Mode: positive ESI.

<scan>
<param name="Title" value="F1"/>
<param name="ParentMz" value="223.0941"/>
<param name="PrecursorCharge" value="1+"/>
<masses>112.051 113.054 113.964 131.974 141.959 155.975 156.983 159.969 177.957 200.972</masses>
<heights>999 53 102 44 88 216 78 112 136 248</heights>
<ion>"C4H6N3O+ loss of C4H5N3O" "" "" "" "" "" "" "" "" ""</ion>
</scan>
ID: Ion formula C8H11N6O2+; adduct and structure open. Class: Diazines. Confidence 0.97. Eluted at 3.7 min.

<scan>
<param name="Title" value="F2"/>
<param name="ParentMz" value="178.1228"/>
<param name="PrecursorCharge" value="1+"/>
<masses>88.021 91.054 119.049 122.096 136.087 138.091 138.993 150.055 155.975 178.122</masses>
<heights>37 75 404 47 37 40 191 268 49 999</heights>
<ion>"" "C7H7+ loss of C4H9NO" "C8H7O+ loss of C3H9N" "C8H12N+ loss of C3H4O" "" "C8H12NO+ loss of C3H4" "" "" "" "precursor"</ion>
</scan>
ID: Ion formula C11H16NO+; adduct and structure open. Confidence 0.96. Eluted at 3.8 min.

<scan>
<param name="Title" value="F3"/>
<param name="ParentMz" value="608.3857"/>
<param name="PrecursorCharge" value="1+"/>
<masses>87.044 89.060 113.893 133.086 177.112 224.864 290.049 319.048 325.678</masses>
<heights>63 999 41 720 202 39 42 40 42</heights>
<ion>"C4H7O2+" "C4H9O2+ from *CCOCCO" "" "C6H13O3+ from *CCOCCOCCO" "C8H17O4+ from *CCOCCOCCOCCO" "" "" "" ""</ion>
</scan>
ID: HO-PEG13-OH, OCCOCCOCCOCCOCCOCCOCCOCCOCCOCCOCCOCCOCCO; C26H54O14, [M+NH4]+. No standard was run. Class: Organooxygen compounds. Confidence 0.96. Eluted at 3.8 min.
Possible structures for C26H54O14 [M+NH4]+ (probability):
96% HO-PEG13-OH, OCCOCCOCCOCCOCCOCCOCCOCCOCCOCCOCCOCCOCCO
4% none of these

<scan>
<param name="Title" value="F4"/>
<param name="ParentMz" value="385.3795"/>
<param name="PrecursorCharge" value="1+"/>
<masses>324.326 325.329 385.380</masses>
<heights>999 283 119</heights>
<ion>"C21H42NO+ loss of C2H7NO" "" "precursor"</ion>
</scan>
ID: Likely formula C23H48N2O2 ([M+H]+, ion C23H49N2O2+). Confidence 0.93. Eluted at 4.1 min.
Possible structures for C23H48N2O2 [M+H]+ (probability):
21% N,N-dimethyl-3-(octadecanoylamino)propan-1-amine oxide, CCCCCCCCCCCCCCCCCC(=O)NCCC[N+](C)(C)[O-]
79% none of these

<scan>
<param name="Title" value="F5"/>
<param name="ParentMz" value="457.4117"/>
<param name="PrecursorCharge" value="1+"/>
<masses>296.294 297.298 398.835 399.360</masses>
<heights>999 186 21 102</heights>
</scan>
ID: No annotation. Eluted at 4.3 min.

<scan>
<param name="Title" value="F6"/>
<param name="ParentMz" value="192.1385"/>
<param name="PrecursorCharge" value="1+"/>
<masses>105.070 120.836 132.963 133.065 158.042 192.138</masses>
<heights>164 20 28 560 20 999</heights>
<ion>"C8H9+ loss of C4H9NO" "" "" "C9H9O+ loss of C3H9N" "" "precursor"</ion>
</scan>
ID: Ion formula C12H18NO+; adduct and structure open. Confidence 0.99. Eluted at 4.3 min.

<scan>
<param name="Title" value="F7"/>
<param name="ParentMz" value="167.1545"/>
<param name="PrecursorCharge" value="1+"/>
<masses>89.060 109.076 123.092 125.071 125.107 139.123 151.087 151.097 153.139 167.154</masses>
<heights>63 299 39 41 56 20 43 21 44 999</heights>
<ion>"" "C6H9N2+ loss of C4H10" "C7H11N2+ loss of C3H8" "" "C7H13N2+ loss of C3H6" "C8H15N2+ loss of C2H4" "" "" "C9H17N2+ loss of CH2" "precursor"</ion>
</scan>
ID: Ion formula C10H19N2+; adduct and structure open. Confidence 0.99. Eluted at 4.3 min.

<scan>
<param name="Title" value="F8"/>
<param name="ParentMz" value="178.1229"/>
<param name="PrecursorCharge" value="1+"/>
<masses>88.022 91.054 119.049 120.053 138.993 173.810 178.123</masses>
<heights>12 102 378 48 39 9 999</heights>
<ion>"" "C7H7+ loss of C4H9NO" "C8H7O+ loss of C3H9N" "" "" "" "precursor"</ion>
</scan>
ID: Ion formula C11H16NO+; adduct and structure open. Confidence 1.00. Eluted at 5.1 min.

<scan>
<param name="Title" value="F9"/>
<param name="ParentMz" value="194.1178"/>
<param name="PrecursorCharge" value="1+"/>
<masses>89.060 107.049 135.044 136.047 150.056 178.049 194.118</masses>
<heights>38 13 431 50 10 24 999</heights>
<ion>"" "" "C8H7O2+ loss of C3H9N" "" "" "" "precursor"</ion>
</scan>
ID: Ion formula C11H16NO2+; adduct and structure open. Confidence 0.99. Eluted at 5.9 min.

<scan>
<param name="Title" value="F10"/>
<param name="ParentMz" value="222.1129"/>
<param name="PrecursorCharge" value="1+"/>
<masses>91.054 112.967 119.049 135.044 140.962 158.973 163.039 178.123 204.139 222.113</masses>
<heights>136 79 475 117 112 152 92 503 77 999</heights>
<ion>"C7H7+ loss of C5H9NO3" "" "C8H7O+ loss of C4H9NO2" "C8H7O2+ loss of C4H9NO" "" "" "C9H7O3+ loss of C3H9N" "C11H16NO+ loss of CO2" "" "precursor"</ion>
</scan>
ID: Ion formula C12H16NO3+; adduct and structure open. Confidence 1.00. Eluted at 6.0 min.

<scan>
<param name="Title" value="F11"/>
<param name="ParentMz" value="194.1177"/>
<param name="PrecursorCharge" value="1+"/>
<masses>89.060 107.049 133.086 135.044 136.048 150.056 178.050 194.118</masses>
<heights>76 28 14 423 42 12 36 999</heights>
<ion>"" "C7H7O+ loss of C4H9NO" "" "C8H7O2+ loss of C3H9N" "" "" "" "precursor"</ion>
</scan>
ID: Ion formula C11H16NO2+; adduct and structure open. Confidence 0.99. Eluted at 6.7 min.

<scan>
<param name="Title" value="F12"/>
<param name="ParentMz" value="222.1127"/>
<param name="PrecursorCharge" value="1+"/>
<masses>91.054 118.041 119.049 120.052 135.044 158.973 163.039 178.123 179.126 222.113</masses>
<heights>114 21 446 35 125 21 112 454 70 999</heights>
<ion>"C7H7+ loss of C5H9NO3" "" "C8H7O+ loss of C4H9NO2" "" "C8H7O2+ loss of C4H9NO" "" "C9H7O3+ loss of C3H9N" "C11H16NO+ loss of CO2" "" "precursor"</ion>
</scan>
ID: Ion formula C12H16NO3+; adduct and structure open. Confidence 1.00. Eluted at 7.2 min.

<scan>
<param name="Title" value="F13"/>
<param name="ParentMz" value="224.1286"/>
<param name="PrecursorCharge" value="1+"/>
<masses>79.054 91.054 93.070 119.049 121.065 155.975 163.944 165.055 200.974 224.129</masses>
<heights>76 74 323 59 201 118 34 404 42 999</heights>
<ion>"C6H7+ loss of C6H11NO3" "C7H7+ loss of C5H11NO3" "C7H9+ loss of C5H9NO3" "C8H7O+ loss of C4H11NO2" "C8H9O+ loss of C4H9NO2" "" "" "C9H9O3+ loss of C3H9N" "" "precursor"</ion>
</scan>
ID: Ion formula C12H18NO3+; adduct and structure open. Confidence 1.00. Eluted at 10.8 min.
Possible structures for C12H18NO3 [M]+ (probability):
10% tyrosine betaine, C[N+](C)(C)C(Cc1ccc(O)cc1)C(=O)O
5% C[N+](C)(C)CC(OC(=O)O)c1ccccc1 (in silico)
85% none of these

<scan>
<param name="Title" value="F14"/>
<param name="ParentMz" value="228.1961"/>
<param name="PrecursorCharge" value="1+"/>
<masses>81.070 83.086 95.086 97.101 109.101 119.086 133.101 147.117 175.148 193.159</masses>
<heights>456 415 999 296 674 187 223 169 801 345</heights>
<ion>"C6H9+ loss of C7H17NO2" "C6H11+ loss of C7H15NO2" "C7H11+ loss of C6H15NO2" "C7H13+ loss of C6H13NO2" "C8H13+ loss of C5H13NO2" "C9H11+ loss of C4H15NO2" "C10H13+ loss of C3H13NO2" "C11H15+ loss of C2H11NO2" "C13H19+ loss of 2 H2O + NH3" "C13H21O+ loss of H2O + NH3"</ion>
</scan>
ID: Ion formula C13H26NO2+; adduct and structure open. Class: Fatty Acyls. Confidence 1.00. Eluted at 12.2 min.

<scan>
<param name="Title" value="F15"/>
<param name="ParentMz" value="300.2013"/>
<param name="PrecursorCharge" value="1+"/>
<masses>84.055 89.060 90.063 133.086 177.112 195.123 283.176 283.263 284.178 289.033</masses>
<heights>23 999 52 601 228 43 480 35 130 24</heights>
<ion>"" "C4H9O2+" "" "C6H13O3+ loss of C6H17NO4" "" "C8H19O5+ loss of C4H11NO2" "C12H27O7+ loss of NH3" "" "" ""</ion>
</scan>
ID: [M+NH4]+ of C12H26O7: Hexaethylene glycol, OCCOCCOCCOCCOCCOCCO, or an isomer much like it. Class: Organooxygen compounds. Confidence 0.93. Eluted at 12.2 min.
Possible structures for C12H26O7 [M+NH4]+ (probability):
46% Hexaethylene glycol, OCCOCCOCCOCCOCCOCCO
54% none of these

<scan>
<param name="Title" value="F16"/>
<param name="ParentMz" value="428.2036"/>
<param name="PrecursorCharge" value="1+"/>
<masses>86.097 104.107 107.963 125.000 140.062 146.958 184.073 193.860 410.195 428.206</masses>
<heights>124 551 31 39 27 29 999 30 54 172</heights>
<ion>"C5H12N+" "C5H14NO+" "" "" "" "" "C5H15NO4P+" "" "C17H33NO8P+ loss of H2O" "precursor"</ion>
</scan>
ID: Lipid LPC 9:1;O2 (C17H34NO9P, [M+H]+); chains and positions are not fixed. Confidence 0.96. Eluted at 12.2 min.

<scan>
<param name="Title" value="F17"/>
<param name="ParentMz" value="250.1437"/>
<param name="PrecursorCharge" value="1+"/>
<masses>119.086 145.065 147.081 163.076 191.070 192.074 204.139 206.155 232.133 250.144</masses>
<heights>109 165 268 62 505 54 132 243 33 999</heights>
<ion>"C9H11+ loss of C5H9NO3" "C10H9O+ loss of C4H11NO2" "C10H11O+ loss of C4H9NO2" "C10H11O2+ loss of C4H9NO" "C11H11O3+ loss of C3H9N" "" "C13H18NO+ loss of CH2O2" "" "C14H18NO2+ loss of H2O" "precursor"</ion>
</scan>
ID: Ion formula C14H20NO3+; adduct and structure open. Confidence 0.99. Eluted at 12.3 min.

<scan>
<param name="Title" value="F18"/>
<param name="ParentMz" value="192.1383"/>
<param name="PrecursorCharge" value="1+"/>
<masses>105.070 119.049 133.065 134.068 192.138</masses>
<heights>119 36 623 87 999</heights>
<ion>"C8H9+ loss of C4H9NO" "C8H7O+ loss of C4H11N" "C9H9O+ loss of C3H9N" "" "precursor"</ion>
</scan>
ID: Ion formula C12H18NO+; adduct and structure open. Confidence 1.00. Eluted at 12.3 min.
Possible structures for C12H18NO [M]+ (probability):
28% trimethyl-[2-(4-methylphenyl)-2-oxoethyl]azanium, Cc1ccc(C(=O)C[N+](C)(C)C)cc1
72% none of these

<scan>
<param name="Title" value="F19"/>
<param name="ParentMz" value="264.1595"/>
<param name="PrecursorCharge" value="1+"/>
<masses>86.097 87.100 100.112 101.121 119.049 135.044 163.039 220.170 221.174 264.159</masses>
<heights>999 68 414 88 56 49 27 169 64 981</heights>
<ion>"C5H12N+ loss of C10H10O3" "" "C6H14N+ loss of C9H8O3" "" "C8H7O+ loss of C7H15NO2" "C8H7O2+ loss of C7H15NO" "" "C14H22NO+ loss of CO2" "" "precursor"</ion>
</scan>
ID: Best ion formula, uncertain: C15H22NO3+. Confidence 0.60. Eluted at 12.3 min.

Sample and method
Acquired on: Q Exactive
This injection: run type: pooled QC; method: HILIC positive DDA Q Exactive
Dataset: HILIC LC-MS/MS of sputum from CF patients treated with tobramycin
Tags: Cystic fibrosis, HILIC, Sputum
